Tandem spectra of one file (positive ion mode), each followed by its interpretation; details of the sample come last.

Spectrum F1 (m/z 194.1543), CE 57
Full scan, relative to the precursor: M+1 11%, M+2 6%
# Small [≤ 8 %]
53.0388 [C4H5+]; 55.0181 [C3H3O+]; 55.0546 [C4H7+]; 56.0497 [C3H6N+]; 67.0544 [C5H7+]; 69.0700 [C5H9+]; 70.0653 [C4H8N+]; 79.0544 [C6H7+]; 81.0700 [C6H9+]; 84.0444 [C4H6NO+]; 84.0809 [C5H10N+]; 91.0544 [C7H7+]; 93.0700 [C7H9+]; 95.0492 [C6H7O+ loss of C6H13N]; 95.0857 [C7H11+ loss of C5H9NO]; 98.0602 [C5H8NO+ loss of C7H12]; 98.0968 [C6H12N+ loss of C6H8O]; 107.0854 [C8H11+ loss of C4H9NO]; 138.0912 [C8H12NO+ loss of C4H8]; 176.1431 [C12H18N+ loss of H2O]
# Large [> 33 %]
194.1542 [C12H20NO+ precursor]
Call: Ion C12H20NO+, likely [M+H]+ of C12H19NO; structure open. Confidence 0.86. Elutes at 4.8 min.
Possible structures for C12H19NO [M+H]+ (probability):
- 1-azatricyclo[7.3.1.05,13]tridecan-2-one, O=C1CCC2CCCC3CCCN1C32 0.15
- 4-methyl-9-azatricyclo[7.3.0.03,5]dodecan-8-one, CC1C2CCC(=O)N3CCCC3CC12 0.06
- C=CCC1CCCC(=O)N2CCCC12 0.05
- not listed 0.74

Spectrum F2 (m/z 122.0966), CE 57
# Small [≤ 8 %]
80.9791; 106.0651 [C7H8N+ loss of CH4]; 107.0735 [C7H9N+•]; 110.9185
# Medium [8–33 %]
79.0544 [C6H7+ loss of C2H5N]; 94.0654 [C6H8N+ loss of C2H4]; 105.0701 [C8H9+ loss of NH3]
# Large [> 33 %]
122.0966 [C8H12N+ precursor]
Call: Ion C8H12N+, likely [M+H]+ of C8H11N; structure open. Confidence 0.99. Elutes at 5.0 min.
Possible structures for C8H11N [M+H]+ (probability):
- 2,5-Xylidine, Cc1ccc(C)c(N)c1 0.40
- 3,5-Xylidine, Cc1cc(C)cc(N)c1 0.06
- 2,6-Xylidine, Cc1cccc(C)c1N 0.06
- not listed 0.48

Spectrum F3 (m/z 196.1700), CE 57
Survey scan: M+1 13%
# Small [≤ 8 %]
53.0388 [C4H5+]; 55.0181 [C3H3O+]; 55.0546 [C4H7+]; 56.0497 [C3H6N+]; 67.0545 [C5H7+]; 69.0702 [C5H9+]; 70.0653 [C4H8N+]; 79.0544 [C6H7+]; 81.0701 [C6H9+]; 83.0856 [C6H11+]; 84.0446 [C4H6NO+]; 84.0809 [C5H10N+]; 91.0544 [C7H7+]; 93.0701 [C7H9+]; 95.0857 [C7H11+]; 97.0647 [C6H9O+ loss of C6H13N]; 98.0601 [C5H8NO+ loss of C7H14]; 98.0965 [C6H12N+ loss of C6H10O]; 105.0698 [C8H9+ loss of C4H13NO]; 119.0856 [C9H11+ loss of C3H11NO]; 149.1328 [C11H17+ loss of CH5NO]; 178.1591 [C12H20N+ loss of H2O]
# Large [> 33 %]
196.1700 [C12H22NO+ precursor]
Call: Ion C12H22NO+, likely [M+H]+ of C12H21NO; structure open. Confidence 0.74. Elutes at 4.8 min.
Possible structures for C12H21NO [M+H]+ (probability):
- 5-[(E)-oct-1-enyl]pyrrolidin-2-one, CCCCCCC=CC1CCC(=O)N1 0.16
- not listed 0.84

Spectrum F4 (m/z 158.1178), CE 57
# Small [≤ 8 %]
50.0154; 55.0181; 56.0498; 81.0337 [C5H5O+ loss of C3H11NO]; 86.0965; 112.1123 [C7H14N+ loss of CH2O2]
# Medium [8–33 %]
51.0233 [C4H3+]; 77.0387 [C6H5+ loss of C2H11NO2]
# Large [> 33 %]
53.0389 [C4H5+]; 95.0493 [C6H7O+ loss of C2H9NO]; 105.0449; 141.0007
Call: Ion formula C8H16NO2+; adduct and structure open. Confidence 0.98. Elutes at 4.7 min.

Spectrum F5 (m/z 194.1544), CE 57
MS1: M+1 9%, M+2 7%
# Small [≤ 8 %]
53.0388 [C4H5+]; 55.0182 [C3H3O+]; 55.0546 [C4H7+]; 56.0497 [C3H6N+]; 65.0386 [C5H5+]; 67.0545 [C5H7+]; 69.0699 [C5H9+]; 70.0653 [C4H8N+]; 79.0544 [C6H7+]; 81.0701 [C6H9+]; 84.0446 [C4H6NO+]; 84.0810 [C5H10N+]; 91.0544 [C7H7+]; 93.0701 [C7H9+]; 95.0494 [C6H7O+ loss of C6H13N]; 95.0856 [C7H11+ loss of C5H9NO]; 96.0808 [C6H10N+ loss of C6H10O]; 98.0603 [C5H8NO+ loss of C7H12]; 105.0699 [C8H9+ loss of C4H11NO]; 107.0856 [C8H11+ loss of C4H9NO]; 110.0967 [C7H12N+ loss of C5H8O]; 138.0916 [C8H12NO+ loss of C4H8]; 176.1433 [C12H18N+ loss of H2O]; 188.9247
# Large [> 33 %]
194.1543 [C12H20NO+ precursor]
Call: Ion C12H20NO+, likely [M+H]+ of C12H19NO; structure open. Confidence 0.86. Elutes at 4.8 min.
Possible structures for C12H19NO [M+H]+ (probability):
- 1-azatricyclo[7.3.1.05,13]tridecan-2-one, O=C1CCC2CCCC3CCCN1C32 0.15
- 4-methyl-9-azatricyclo[7.3.0.03,5]dodecan-8-one, CC1C2CCC(=O)N3CCCC3CC12 0.06
- C=CCC1CCCC(=O)N2CCCC12 0.05
- not listed 0.74

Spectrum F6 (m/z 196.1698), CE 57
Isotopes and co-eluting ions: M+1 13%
# Small [≤ 8 %]
53.0389 [C4H5+]; 55.0181 [C3H3O+]; 55.0545 [C4H7+]; 56.0497 [C3H6N+]; 57.0700 [C4H9+]; 67.0545 [C5H7+]; 69.0701 [C5H9+]; 70.0652 [C4H8N+]; 79.0544 [C6H7+]; 81.0699 [C6H9+]; 83.0854 [C6H11+]; 84.0445 [C4H6NO+]; 84.0807 [C5H10N+]; 91.0542 [C7H7+]; 93.0700 [C7H9+]; 95.0857 [C7H11+]; 97.0649 [C6H9O+ loss of C6H13N]; 97.1014 [C7H13+ loss of C5H9NO]; 98.0604 [C5H8NO+ loss of C7H14]; 107.0855 [C8H11+ loss of C4H11NO]; 109.1011 [C8H13+ loss of C4H9NO]; 119.0853 [C9H11+ loss of C3H11NO]; 123.0802 [C8H11O+ loss of C4H11N]; 126.0920 [C7H12NO+ loss of C5H10]; 149.1327 [C11H17+ loss of CH5NO]; 178.1591 [C12H20N+ loss of H2O]
# Large [> 33 %]
196.1698 [C12H22NO+ precursor]
Call: Ion C12H22NO+, likely [M+H]+ of C12H21NO; structure open. Confidence 0.74. Elutes at 4.9 min.
Possible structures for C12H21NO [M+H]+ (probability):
- 5-[(E)-oct-1-enyl]pyrrolidin-2-one, CCCCCCC=CC1CCC(=O)N1 0.16
- not listed 0.84

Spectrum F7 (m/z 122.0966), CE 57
# Small [≤ 8 %]
53.0387 [C4H5+ loss of C4H7N]; 104.8892; 106.0652 [C7H8N+ loss of CH4]
# Medium [8–33 %]
79.0541 [C6H7+ loss of C2H5N]; 94.0651 [C6H8N+ loss of C2H4]; 95.0493; 105.0698 [C8H9+ loss of NH3]
# Large [> 33 %]
122.0965 [C8H12N+ precursor]
Call: Ion C8H12N+, likely [M+H]+ of C8H11N; structure open. Confidence 0.99. Elutes at 4.8 min.
Possible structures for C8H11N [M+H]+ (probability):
- Phenethylamine, NCCc1ccccc1 0.15
- 2,5-Xylidine, Cc1ccc(C)c(N)c1 0.04
- not listed 0.81

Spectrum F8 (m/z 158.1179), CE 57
# Small [≤ 8 %]
50.0155; 55.0182; 56.0498; 112.1124 [C7H14N+ loss of CH2O2]
# Medium [8–33 %]
51.0233 [C4H3+]; 77.0387 [C6H5+ loss of C2H11NO2]; 81.0337 [C5H5O+ loss of C3H11NO]
# Large [> 33 %]
53.0389 [C4H5+]; 95.0493 [C6H7O+ loss of C2H9NO]; 105.0449; 141.0007
Call: Ion formula C8H16NO2+; adduct and structure open. Confidence 0.98. Elutes at 4.8 min.

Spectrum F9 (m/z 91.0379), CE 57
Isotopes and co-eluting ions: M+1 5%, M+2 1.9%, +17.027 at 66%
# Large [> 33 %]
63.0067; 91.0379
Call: No confident match or formula. Elutes at 5.0 min.

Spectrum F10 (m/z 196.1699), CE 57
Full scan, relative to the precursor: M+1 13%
# Small [≤ 8 %]
53.0388 [C4H5+]; 55.0182 [C3H3O+]; 55.0546 [C4H7+]; 56.0496 [C3H6N+]; 67.0544 [C5H7+]; 69.0701 [C5H9+]; 70.0654 [C4H8N+]; 79.0545 [C6H7+]; 81.0700 [C6H9+]; 83.0856 [C6H11+]; 84.0445 [C4H6NO+]; 84.0808 [C5H10N+]; 91.0542 [C7H7+]; 93.0699 [C7H9+]; 95.0857 [C7H11+]; 98.0968 [C6H12N+ loss of C6H10O]; 105.0698 [C8H9+ loss of C4H13NO]; 119.0854 [C9H11+ loss of C3H11NO]; 178.1590 [C12H20N+ loss of H2O]
# Large [> 33 %]
196.1699 [C12H22NO+ precursor]
Call: Ion C12H22NO+, likely [M+H]+ of C12H21NO; structure open. Confidence 0.75. Elutes at 5.0 min.
Possible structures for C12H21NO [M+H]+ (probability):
- 5-[(E)-oct-1-enyl]pyrrolidin-2-one, CCCCCCC=CC1CCC(=O)N1 0.16
- not listed 0.84

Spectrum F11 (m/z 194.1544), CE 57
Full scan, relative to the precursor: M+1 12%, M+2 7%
# Small [≤ 8 %]
53.0388 [C4H5+]; 55.0181 [C3H3O+]; 55.0545 [C4H7+]; 56.0497 [C3H6N+]; 67.0544 [C5H7+]; 69.0700 [C5H9+]; 70.0653 [C4H8N+]; 79.0544 [C6H7+]; 81.0699 [C6H9+]; 84.0445 [C4H6NO+]; 84.0810 [C5H10N+]; 91.0543 [C7H7+]; 93.0700 [C7H9+]; 95.0493 [C6H7O+ loss of C6H13N]; 95.0857 [C7H11+ loss of C5H9NO]; 96.0808 [C6H10N+ loss of C6H10O]; 98.0602 [C5H8NO+ loss of C7H12]; 105.0698 [C8H9+ loss of C4H11NO]; 107.0855 [C8H11+ loss of C4H9NO]; 110.0964 [C7H12N+ loss of C5H8O]; 176.1431 [C12H18N+ loss of H2O]; 188.9254
# Large [> 33 %]
194.1542 [C12H20NO+ precursor]
Call: Ion C12H20NO+, likely [M+H]+ of C12H19NO; structure open. Confidence 0.86. Elutes at 4.9 min.
Possible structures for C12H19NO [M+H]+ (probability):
- 1-azatricyclo[7.3.1.05,13]tridecan-2-one, O=C1CCC2CCCC3CCCN1C32 0.15
- 4-methyl-9-azatricyclo[7.3.0.03,5]dodecan-8-one, CC1C2CCC(=O)N3CCCC3CC12 0.06
- C=CCC1CCCC(=O)N2CCCC12 0.05
- not listed 0.74

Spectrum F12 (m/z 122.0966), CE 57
# Small [≤ 8 %]
90.9481; 103.0825
# Medium [8–33 %]
79.0544 [C6H7+ loss of C2H5N]; 94.0652 [C6H8N+ loss of C2H4]; 105.0700 [C8H9+ loss of NH3]
# Large [> 33 %]
122.0965 [C8H12N+ precursor]
Call: Ion C8H12N+, likely [M+H]+ of C8H11N; structure open. Confidence 0.95. Elutes at 4.9 min.
Possible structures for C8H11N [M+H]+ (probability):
- Phenethylamine, NCCc1ccccc1 0.27
- 2-Ethylaniline, CCc1ccccc1N 0.05
- 4-ethylaniline, CCc1ccc(N)cc1 0.04
- not listed 0.64

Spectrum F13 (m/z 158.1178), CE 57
# Small [≤ 8 %]
50.0155; 55.0182; 56.0498; 81.0336 [C5H5O+ loss of C3H11NO]; 112.1122 [C7H14N+ loss of CH2O2]
# Medium [8–33 %]
51.0232 [C4H3+]; 77.0387 [C6H5+ loss of C2H11NO2]
# Large [> 33 %]
53.0389 [C4H5+]; 95.0493 [C6H7O+ loss of C2H9NO]; 105.0449; 141.0007
Call: Ion formula C8H16NO2+; adduct and structure open. Confidence 0.98. Elutes at 5.0 min.

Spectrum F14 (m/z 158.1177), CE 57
# Small [≤ 8 %]
50.0154; 55.0182; 56.0497; 81.0336 [C5H5O+ loss of C3H11NO]; 86.0966; 112.1122 [C7H14N+ loss of CH2O2]
# Medium [8–33 %]
51.0233 [C4H3+]; 77.0387 [C6H5+ loss of C2H11NO2]
# Large [> 33 %]
53.0389 [C4H5+]; 95.0493 [C6H7O+ loss of C2H9NO]; 105.0449; 141.0007
Call: Ion formula C8H16NO2+; adduct and structure open. Confidence 0.98. Elutes at 4.9 min.

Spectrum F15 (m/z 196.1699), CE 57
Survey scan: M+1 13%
# Small [≤ 8 %]
53.0388 [C4H5+]; 55.0181 [C3H3O+]; 55.0545 [C4H7+]; 56.0497 [C3H6N+]; 67.0544 [C5H7+]; 69.0702 [C5H9+]; 70.0651 [C4H8N+]; 79.0544 [C6H7+]; 81.0701 [C6H9+]; 83.0855 [C6H11+]; 84.0445 [C4H6NO+]; 84.0808 [C5H10N+]; 91.0546 [C7H7+]; 93.0700 [C7H9+]; 95.0857 [C7H11+]; 98.0965 [C6H12N+ loss of C6H10O]; 105.0700 [C8H9+ loss of C4H13NO]; 119.0859 [C9H11+ loss of C3H11NO]; 133.1012 [C10H13+ loss of C2H9NO]; 178.1600 [C12H20N+ loss of H2O]
# Large [> 33 %]
196.1699 [C12H22NO+ precursor]
Call: Ion formula C12H22NO+; adduct and structure open. Confidence 1.00. Elutes at 4.7 min.

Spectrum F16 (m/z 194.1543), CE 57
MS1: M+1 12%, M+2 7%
# Small [≤ 8 %]
53.0388 [C4H5+]; 55.0181 [C3H3O+]; 55.0545 [C4H7+]; 56.0497 [C3H6N+]; 67.0544 [C5H7+]; 69.0700 [C5H9+]; 70.0653 [C4H8N+]; 79.0545 [C6H7+]; 81.0700 [C6H9+]; 84.0445 [C4H6NO+]; 84.0809 [C5H10N+]; 91.0544 [C7H7+]; 93.0701 [C7H9+]; 95.0492 [C6H7O+ loss of C6H13N]; 95.0855 [C7H11+ loss of C5H9NO]; 96.0807 [C6H10N+ loss of C6H10O]; 98.0601 [C5H8NO+ loss of C7H12]; 98.0964 [C6H12N+ loss of C6H8O]; 107.0854 [C8H11+ loss of C4H9NO]; 110.0964 [C7H12N+ loss of C5H8O]; 135.1171 [C10H15+ loss of C2H5NO]; 176.1437 [C12H18N+ loss of H2O]
# Large [> 33 %]
194.1542 [C12H20NO+ precursor]
Call: Ion C12H20NO+, likely [M+H]+ of C12H19NO; structure open. Confidence 0.86. Elutes at 5.0 min.
Possible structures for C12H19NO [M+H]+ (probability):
- 1-azatricyclo[7.3.1.05,13]tridecan-2-one, O=C1CCC2CCCC3CCCN1C32 0.15
- 4-methyl-9-azatricyclo[7.3.0.03,5]dodecan-8-one, CC1C2CCC(=O)N3CCCC3CC12 0.06
- C=CCC1CCCC(=O)N2CCCC12 0.05
- not listed 0.74

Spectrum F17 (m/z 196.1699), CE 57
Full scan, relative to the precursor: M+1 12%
# Small [≤ 8 %]
53.0390 [C4H5+]; 55.0181 [C3H3O+]; 55.0545 [C4H7+]; 56.0498 [C3H6N+]; 65.0388 [C5H5+]; 67.0544 [C5H7+]; 69.0700 [C5H9+]; 70.0652 [C4H8N+]; 79.0543 [C6H7+]; 81.0700 [C6H9+]; 83.0857 [C6H11+]; 84.0445 [C4H6NO+]; 84.0810 [C5H10N+]; 91.0543 [C7H7+]; 93.0700 [C7H9+]; 95.0857 [C7H11+]; 97.0652 [C6H9O+ loss of C6H13N]; 98.0964 [C6H12N+ loss of C6H10O]; 119.0855 [C9H11+ loss of C3H11NO]; 149.1328 [C11H17+ loss of CH5NO]; 178.1595 [C12H20N+ loss of H2O]
# Large [> 33 %]
196.1698 [C12H22NO+ precursor]
Call: Ion C12H22NO+, likely [M+H]+ of C12H21NO; structure open. Confidence 0.75. Elutes at 5.0 min.
Possible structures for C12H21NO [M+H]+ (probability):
- 5-[(E)-oct-1-enyl]pyrrolidin-2-one, CCCCCCC=CC1CCC(=O)N1 0.16
- not listed 0.84

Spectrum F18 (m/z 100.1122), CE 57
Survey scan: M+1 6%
# Small [≤ 8 %]
82.0651
# Medium [8–33 %]
58.0290; 69.0337; 100.1125 [C6H14N+ precursor]
# Large [> 33 %]
55.0546 [C4H7+ loss of C2H7N]; 83.0857 [C6H11+ loss of NH3]
Call: Putatively Cyclohexylamine (C6H13N, [M+H]+): NC1CCCCC1. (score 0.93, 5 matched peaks). Elutes at 5.0 min.

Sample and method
Study organism: Eggerthella lenta
Instrument: Thermo Q Exactive HF hybrid Orbitrap
This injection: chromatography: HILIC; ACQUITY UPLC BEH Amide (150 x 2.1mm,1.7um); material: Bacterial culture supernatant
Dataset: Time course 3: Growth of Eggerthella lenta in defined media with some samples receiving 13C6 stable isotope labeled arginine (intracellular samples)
